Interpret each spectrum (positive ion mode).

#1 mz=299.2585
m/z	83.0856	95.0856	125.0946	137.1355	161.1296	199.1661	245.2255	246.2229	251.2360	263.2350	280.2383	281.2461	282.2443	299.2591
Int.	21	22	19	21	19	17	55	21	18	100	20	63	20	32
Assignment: Ion formula C18H35O3+; adduct and structure open. tR 6.5 min.
Annotated peaks: 83.0856: C6H11+ | 95.0856: C7H11+ | 245.2255: C18H29+ loss of 3 H2O | 251.2360: C17H31O+ loss of CH4O2 | 263.2350: C18H31O+ loss of 2 H2O | 281.2461: C18H33O2+ loss of H2O | 299.2591: C18H35O3+ (precursor)

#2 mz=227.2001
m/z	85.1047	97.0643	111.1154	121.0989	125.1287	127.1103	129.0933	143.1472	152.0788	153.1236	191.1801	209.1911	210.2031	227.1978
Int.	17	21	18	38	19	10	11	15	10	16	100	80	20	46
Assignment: Likely formula C14H26O2 ([M+H]+, ion C14H27O2+). Class: Lactones. tR 6.5 min.
Chance of each structure for C14H26O2 [M+H]+: 32% delta-Tetradecalactone, CCCCCCCCCC1CCCC(=O)O1 | 15% gamma-Tetradecalactone, CCCCCCCCCCC1CCC(=O)O1 | 53% other
Annotated peaks: 97.0643: C6H9O+ loss of C8H18O | 111.1154: C8H15+ loss of C6H12O2 | 191.1801: C14H23+ loss of 2 H2O | 209.1911: C14H25O+ loss of H2O | 227.1978: C14H27O2+ (precursor)

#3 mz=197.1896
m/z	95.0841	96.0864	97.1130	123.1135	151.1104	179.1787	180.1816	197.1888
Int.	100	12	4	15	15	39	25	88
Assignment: Likely formula C13H24O ([M+H]+, ion C13H25O+). tR 6.6 min.
Chance of each structure for C13H24O [M+H]+: 35% 4-(2,6,6-Trimethyl-1-cyclohexenyl)-2-butanol, CC1=C(CCC(C)O)C(C)(C)CCC1 | 5% 2-methylidenecyclododecan-1-ol, C=C1CCCCCCCCCCC1O | 5% 2,2,3,4-tetramethyl-3,4,4a,5,6,7,8,8a-octahydrochromene, CC1C2CCCCC2OC(C)(C)C1C | 55% other
Annotated peaks: 95.0841: C7H11+ loss of C6H14O | 179.1787: C13H23+ loss of H2O | 197.1888: C13H25O+ (precursor)

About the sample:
Organism: Homo sapiens
Mass spectrometer: maXis
Preparation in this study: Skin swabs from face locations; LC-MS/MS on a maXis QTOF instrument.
This injection: time: day 1, 24 hours after first use; material: facial skin swab; treatment: Colgate facial cleanser
Dataset: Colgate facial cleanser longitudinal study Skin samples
